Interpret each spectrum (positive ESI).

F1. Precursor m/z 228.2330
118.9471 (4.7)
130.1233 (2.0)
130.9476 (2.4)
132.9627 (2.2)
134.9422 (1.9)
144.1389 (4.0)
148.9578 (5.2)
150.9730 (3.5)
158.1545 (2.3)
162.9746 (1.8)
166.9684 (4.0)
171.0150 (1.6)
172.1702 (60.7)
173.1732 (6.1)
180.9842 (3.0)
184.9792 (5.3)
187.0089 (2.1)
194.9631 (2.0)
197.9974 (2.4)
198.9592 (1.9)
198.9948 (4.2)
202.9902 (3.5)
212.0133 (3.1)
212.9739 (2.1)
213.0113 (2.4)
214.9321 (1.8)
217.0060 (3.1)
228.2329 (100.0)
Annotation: Likely formula C14H29NO ([M+H]+, ion C14H30NO+). Class: Fatty Acyls. (p = 0.99). Retention 12.1 min.
Peak assignments: m/z 144.1389 C8H18NO+ (loss of C6H12); m/z 172.1702 C10H22NO+ (loss of C4H8); m/z 228.2329 C14H30NO+ precursor

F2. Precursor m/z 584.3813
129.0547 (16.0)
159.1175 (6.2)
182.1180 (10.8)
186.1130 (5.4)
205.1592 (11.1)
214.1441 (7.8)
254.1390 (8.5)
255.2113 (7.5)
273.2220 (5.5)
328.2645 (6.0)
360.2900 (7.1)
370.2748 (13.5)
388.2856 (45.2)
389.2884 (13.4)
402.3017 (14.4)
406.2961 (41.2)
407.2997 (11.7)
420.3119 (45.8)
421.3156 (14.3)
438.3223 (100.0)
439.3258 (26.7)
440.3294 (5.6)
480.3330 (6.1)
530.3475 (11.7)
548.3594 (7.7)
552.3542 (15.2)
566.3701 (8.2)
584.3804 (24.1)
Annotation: Likely formula C31H53NO9 ([M+H]+, ion C31H54NO9+). (p = 0.96). Retention 4.3 min.
Peak assignments: m/z 129.0547 C6H9O3+; m/z 159.1175 C12H15+; m/z 182.1180 C10H16NO2+; m/z 186.1130 C9H16NO3+; m/z 205.1592 C14H21O+; m/z 214.1441 C11H20NO3+; m/z 254.1390 C13H20NO4+; m/z 255.2113 C19H27+; m/z 273.2220 C19H29O+; m/z 328.2645 C22H34NO+; m/z 360.2900 C23H38NO2+; m/z 388.2856 C24H38NO3+ (loss of C7H16O6); m/z 402.3017 C25H40NO3+ (loss of C6H14O6); m/z 406.2961 C24H40NO4+ (loss of C7H14O5); m/z 420.3119 C25H42NO4+ (loss of C6H12O5); m/z 438.3223 C25H44NO5+ (loss of C6H10O4); m/z 480.3330 C27H46NO6+ (loss of C4H8O3); m/z 530.3475 C31H48NO6+ (loss of 3 H2O); m/z 548.3594 C31H50NO7+ (loss of 2 H2O); m/z 552.3542 C30H50NO8+ (loss of CH4O); m/z 566.3701 C31H52NO8+ (loss of H2O); m/z 584.3804 C31H54NO9+ precursor

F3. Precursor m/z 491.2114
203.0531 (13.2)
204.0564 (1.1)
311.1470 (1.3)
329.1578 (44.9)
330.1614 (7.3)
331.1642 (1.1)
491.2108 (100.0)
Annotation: Likely formula C20H36O12 ([M+Na]+, ion C20H36NaO12+). (p = 0.96). Retention 3.9 min.
Peak assignments: m/z 203.0531 C6H12NaO6+; m/z 329.1578 C14H26NaO7+ (loss of C6H10O5); m/z 491.2108 C20H36NaO12+ precursor

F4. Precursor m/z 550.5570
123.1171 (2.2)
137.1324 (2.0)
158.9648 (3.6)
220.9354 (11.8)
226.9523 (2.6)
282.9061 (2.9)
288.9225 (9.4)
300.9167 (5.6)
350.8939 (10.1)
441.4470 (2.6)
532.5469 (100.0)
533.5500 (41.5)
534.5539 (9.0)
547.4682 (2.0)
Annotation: Ion formula C36H72NO2+; adduct and structure open. (p = 0.97). Retention 32.5 min.
Peak assignments: m/z 532.5469 C36H70NO+ (loss of H2O)

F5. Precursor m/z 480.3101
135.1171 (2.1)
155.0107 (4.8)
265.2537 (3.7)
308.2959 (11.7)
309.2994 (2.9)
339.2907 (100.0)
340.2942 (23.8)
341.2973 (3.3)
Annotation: Fragments are those of a lysophosphatidylethanolamine. Mass fits LPE 18:1, C23H46NO7P, as [M+H]+. Double-bond position and branching are not determined. Retention 22.2 min.
Peak assignments: m/z 155.0107 C3H8O5P+; m/z 308.2959 C20H38NO+ (loss of C3H9O6P); m/z 339.2907 C21H39O3+ (loss of C2H8NO4P)

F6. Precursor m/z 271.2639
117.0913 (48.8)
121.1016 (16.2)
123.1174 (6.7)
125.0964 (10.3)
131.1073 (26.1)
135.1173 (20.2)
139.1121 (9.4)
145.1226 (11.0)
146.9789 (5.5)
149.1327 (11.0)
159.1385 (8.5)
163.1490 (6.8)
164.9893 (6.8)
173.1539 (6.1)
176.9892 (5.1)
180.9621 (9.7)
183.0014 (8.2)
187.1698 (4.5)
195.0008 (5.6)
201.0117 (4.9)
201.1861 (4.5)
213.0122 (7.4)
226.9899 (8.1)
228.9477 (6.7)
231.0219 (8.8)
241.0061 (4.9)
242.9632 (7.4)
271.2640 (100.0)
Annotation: Ion formula C17H35O2+; adduct and structure open. Class: Fatty Acyls. (p = 0.94). Retention 26.2 min.
Peak assignments: m/z 117.0913 C6H13O2+ (loss of C11H22); m/z 121.1016 C9H13+ (loss of C8H22O2); m/z 123.1174 C9H15+ (loss of C8H20O2); m/z 125.0964 C8H13O+ (loss of C9H22O); m/z 131.1073 C7H15O2+ (loss of C10H20); m/z 135.1173 C10H15+ (loss of C7H20O2); m/z 139.1121 C9H15O+ (loss of C8H20O); m/z 145.1226 C8H17O2+ (loss of C9H18); m/z 149.1327 C11H17+ (loss of C6H18O2); m/z 159.1385 C9H19O2+ (loss of C8H16); m/z 173.1539 C10H21O2+ (loss of C7H14); m/z 187.1698 C11H23O2+ (loss of C6H12); m/z 201.1861 C12H25O2+ (loss of C5H10); m/z 271.2640 C17H35O2+ precursor

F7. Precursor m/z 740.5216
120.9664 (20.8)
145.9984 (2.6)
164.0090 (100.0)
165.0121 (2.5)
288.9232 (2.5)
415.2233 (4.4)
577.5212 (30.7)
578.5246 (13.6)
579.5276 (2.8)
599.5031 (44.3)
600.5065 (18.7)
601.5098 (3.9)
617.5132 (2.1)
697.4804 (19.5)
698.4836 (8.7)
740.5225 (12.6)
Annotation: Likely formula C39H76NO8P ([M+Na]+, ion C39H76NNaO8P+). Class: Glycerophospholipids. (p = 0.91). Retention 34.0 min.
Peak assignments: m/z 164.0090 C2H8NNaO4P+; m/z 599.5031 C37H68NaO4+ (loss of C2H8NO4P); m/z 697.4804 C37H71NaO8P+ (loss of C2H5N); m/z 740.5225 C39H76NNaO8P+ precursor

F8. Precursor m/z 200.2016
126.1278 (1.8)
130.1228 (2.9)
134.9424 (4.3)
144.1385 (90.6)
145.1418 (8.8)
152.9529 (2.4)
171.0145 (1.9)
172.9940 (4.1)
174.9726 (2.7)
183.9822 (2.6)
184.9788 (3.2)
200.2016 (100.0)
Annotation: Likely formula C12H25NO ([M+H]+, ion C12H26NO+). (p = 0.97). Retention 7.6 min.
Peak assignments: m/z 144.1385 C8H18NO+ (loss of C4H8); m/z 200.2016 C12H26NO+ precursor

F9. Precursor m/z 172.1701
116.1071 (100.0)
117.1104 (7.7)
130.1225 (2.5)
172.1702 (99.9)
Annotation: Likely formula C10H21NO ([M+H]+, ion C10H22NO+). (p = 0.99). Retention 4.5 min.
Chance of each structure for C10H21NO [M+H]+: 3-methyl-N-(2-methylpropyl)pentanamide, CCC(C)CC(=O)NCC(C)C (0.06); N-butylhexanamide, CCCCCC(=O)NCCCC (0.06); something else (0.88)
Peak assignments: m/z 116.1071 C6H14NO+ (loss of C4H8); m/z 172.1702 C10H22NO+ precursor

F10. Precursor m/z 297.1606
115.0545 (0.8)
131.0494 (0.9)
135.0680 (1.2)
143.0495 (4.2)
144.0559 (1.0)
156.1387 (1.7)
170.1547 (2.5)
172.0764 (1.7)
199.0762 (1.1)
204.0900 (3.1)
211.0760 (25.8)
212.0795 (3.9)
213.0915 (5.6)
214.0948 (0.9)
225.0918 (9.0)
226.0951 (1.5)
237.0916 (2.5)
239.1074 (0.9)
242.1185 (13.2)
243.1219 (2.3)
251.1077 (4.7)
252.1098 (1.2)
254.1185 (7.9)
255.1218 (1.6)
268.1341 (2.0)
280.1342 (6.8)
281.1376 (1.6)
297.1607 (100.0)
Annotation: Likely formula C18H20N2O2 ([M+H]+, ion C18H21N2O2+). (p = 0.97). Retention 2.1 min.
Chance of each structure for C18H20N2O2 [M+H]+: Piperazinomycin, Oc1ccc2cc1Oc1ccc(cc1)CC1CNC(CN1)C2 (0.10); Oc1cccc2c1Oc1ccc(cc1)CC1CNC(CN1)C2 (0.08); Oc1ccc2cc1Oc1cccc(c1)CC1CNC(CN1)C2 (0.03); something else (0.79)
Peak assignments: m/z 143.0495 C10H7O+ (loss of C8H14N2O); m/z 172.0764 C11H10NO+ (loss of C7H11NO); m/z 199.0762 C13H11O2+ (loss of C5H10N2); m/z 204.0900 C11H12N2O2+•; m/z 211.0760 C14H11O2+ (loss of C4H10N2); m/z 213.0915 C14H13O2+ (loss of C4H8N2); m/z 225.0918 C15H13O2+ (loss of C3H8N2); m/z 237.0916 C16H13O2+ (loss of C2H8N2); m/z 242.1185 C15H16NO2+ (loss of C3H5N); m/z 251.1077 C17H15O2+ (loss of CH6N2); m/z 254.1185 C16H16NO2+ (loss of C2H5N); m/z 268.1341 C17H18NO2+ (loss of CH3N); m/z 280.1342 C18H18NO2+ (loss of NH3); m/z 297.1607 C18H21N2O2+ precursor

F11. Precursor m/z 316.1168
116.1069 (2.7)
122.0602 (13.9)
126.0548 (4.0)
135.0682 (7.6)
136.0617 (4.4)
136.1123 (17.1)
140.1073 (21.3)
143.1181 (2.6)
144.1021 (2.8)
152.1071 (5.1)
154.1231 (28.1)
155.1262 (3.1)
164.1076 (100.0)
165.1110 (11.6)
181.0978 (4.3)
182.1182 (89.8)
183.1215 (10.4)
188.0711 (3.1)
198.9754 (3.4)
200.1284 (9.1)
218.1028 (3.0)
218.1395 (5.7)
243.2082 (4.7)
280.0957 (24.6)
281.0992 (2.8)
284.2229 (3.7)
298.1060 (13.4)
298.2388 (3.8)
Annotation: Best formula C17H17NO5 as [M+H]+; not identified further. Retention 2.2 min.
Peak assignments: m/z 122.0602 C7H8NO+ (loss of C10H10O4); m/z 136.0617 C4H10NO4+ (loss of C13H8O); m/z 136.1123 C9H14N+ (loss of C8H4O5); m/z 152.1071 C9H14NO+ (loss of C8H4O4); m/z 164.1076 C10H14NO+ (loss of C7H4O4); m/z 280.0957 C17H14NO3+ (loss of 2 H2O); m/z 298.1060 C17H16NO4+ (loss of H2O)

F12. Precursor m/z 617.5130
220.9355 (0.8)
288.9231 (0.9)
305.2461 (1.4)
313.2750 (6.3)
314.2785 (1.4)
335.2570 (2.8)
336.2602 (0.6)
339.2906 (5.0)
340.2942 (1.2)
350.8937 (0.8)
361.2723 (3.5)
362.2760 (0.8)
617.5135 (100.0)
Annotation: Ion formula probably C37H70NaO5+. Retention 33.9 min.
Peak assignments: m/z 313.2750 C19H37O3+; m/z 339.2906 C21H39O3+; m/z 361.2723 C21H38NaO3+; m/z 617.5135 C37H70NaO5+ precursor

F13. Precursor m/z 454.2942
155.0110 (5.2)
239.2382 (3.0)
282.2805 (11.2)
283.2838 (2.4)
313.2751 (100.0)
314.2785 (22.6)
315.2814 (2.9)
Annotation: LPE 16:0, C21H44NO7P, [M+H]+; lysophosphatidylethanolamine by its class-specific fragments. The spectrum gives chain length, not branching or attachment site. Retention 21.5 min.
Peak assignments: m/z 155.0110 C3H8O5P+; m/z 282.2805 C18H36NO+ (loss of C3H9O6P); m/z 313.2751 C19H37O3+ (loss of C2H8NO4P)

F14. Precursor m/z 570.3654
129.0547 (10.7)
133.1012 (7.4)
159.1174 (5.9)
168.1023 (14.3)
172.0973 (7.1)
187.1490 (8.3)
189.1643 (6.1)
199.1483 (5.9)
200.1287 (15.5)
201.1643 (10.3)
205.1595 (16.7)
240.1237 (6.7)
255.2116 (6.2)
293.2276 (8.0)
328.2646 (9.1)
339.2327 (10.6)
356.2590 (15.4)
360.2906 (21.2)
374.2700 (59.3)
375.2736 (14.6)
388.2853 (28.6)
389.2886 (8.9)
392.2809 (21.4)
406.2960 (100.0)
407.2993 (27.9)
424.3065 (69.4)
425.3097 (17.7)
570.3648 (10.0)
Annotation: Likely formula C30H51NO9 ([M+H]+, ion C30H52NO9+). (p = 0.93). Retention 4.7 min.
Chance of each structure for C30H51NO9 [M+H]+: Brasilicardin C, COC(CC1C(C)=CCC2C1(C)CCC1C(C)(C)C(O)C(OC3OC(C)C(O)C(O)C3O)CC12C)C(N)C(=O)O (0.12); something else (0.88)
Peak assignments: m/z 129.0547 C6H9O3+; m/z 133.1012 C10H13+; m/z 159.1174 C12H15+; m/z 168.1023 C9H14NO2+; m/z 172.0973 C8H14NO3+; m/z 187.1490 C14H19+; m/z 189.1643 C14H21+; m/z 199.1483 C15H19+; m/z 200.1287 C10H18NO3+; m/z 201.1643 C15H21+; m/z 205.1595 C14H21O+; m/z 240.1237 C12H18NO4+; m/z 255.2116 C19H27+; m/z 293.2276 C22H29+; m/z 328.2646 C22H34NO+; m/z 360.2906 C23H38NO2+; m/z 374.2700 C23H36NO3+ (loss of C7H16O6); m/z 388.2853 C24H38NO3+ (loss of C6H14O6); m/z 392.2809 C23H38NO4+ (loss of C7H14O5); m/z 406.2960 C24H40NO4+ (loss of C6H12O5); m/z 424.3065 C24H42NO5+ (loss of C6H10O4); m/z 570.3648 C30H52NO9+ precursor

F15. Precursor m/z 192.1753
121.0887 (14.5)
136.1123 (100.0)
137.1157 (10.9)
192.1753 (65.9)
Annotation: Ion formula C13H22N+; adduct and structure open. (p = 0.97). Retention 2.9 min.
Peak assignments: m/z 121.0887 C8H11N+•; m/z 136.1123 C9H14N+ (loss of C4H8); m/z 192.1753 C13H22N+ precursor

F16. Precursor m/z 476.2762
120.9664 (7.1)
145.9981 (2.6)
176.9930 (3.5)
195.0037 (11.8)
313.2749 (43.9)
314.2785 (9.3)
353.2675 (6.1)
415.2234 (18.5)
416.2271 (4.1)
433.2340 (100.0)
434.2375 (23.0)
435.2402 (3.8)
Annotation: [M+Na]+ of LPE 16:0, C21H44NO7P; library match, given at the level the spectrum supports. Branching and the place of the chain on the backbone are not determined. Belongs to lysophosphatidylethanolamine. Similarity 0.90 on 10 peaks. Retention 21.6 min.
Peak assignments: m/z 145.9981 C2H6NNaO3P+; m/z 176.9930 C3H7NaO5P+; m/z 195.0037 C3H9NaO6P+; m/z 313.2749 C19H37O3+ (loss of C2H7NNaO4P); m/z 353.2675 C19H38NaO4+ (loss of C2H6NO3P); m/z 415.2234 C19H37NaO6P+ (loss of C2H7NO); m/z 433.2340 C19H39NaO7P+ (loss of C2H5N)

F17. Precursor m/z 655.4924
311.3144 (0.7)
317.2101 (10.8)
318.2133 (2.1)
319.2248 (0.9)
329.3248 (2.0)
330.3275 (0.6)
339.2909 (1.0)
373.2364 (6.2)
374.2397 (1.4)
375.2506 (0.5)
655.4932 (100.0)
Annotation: Likely formula C39H68O6 ([M+Na]+, ion C39H68NaO6+). (p = 0.93). Retention 29.9 min.
Peak assignments: m/z 319.2248 C18H32NaO3+; m/z 339.2909 C21H39O3+; m/z 375.2506 C21H36NaO4+; m/z 655.4932 C39H68NaO6+ precursor

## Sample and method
Species: Nocardia
Acquired on: maXis
Preparation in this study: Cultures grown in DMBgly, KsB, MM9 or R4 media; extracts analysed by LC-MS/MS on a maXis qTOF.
Strain: IFM0406
Title: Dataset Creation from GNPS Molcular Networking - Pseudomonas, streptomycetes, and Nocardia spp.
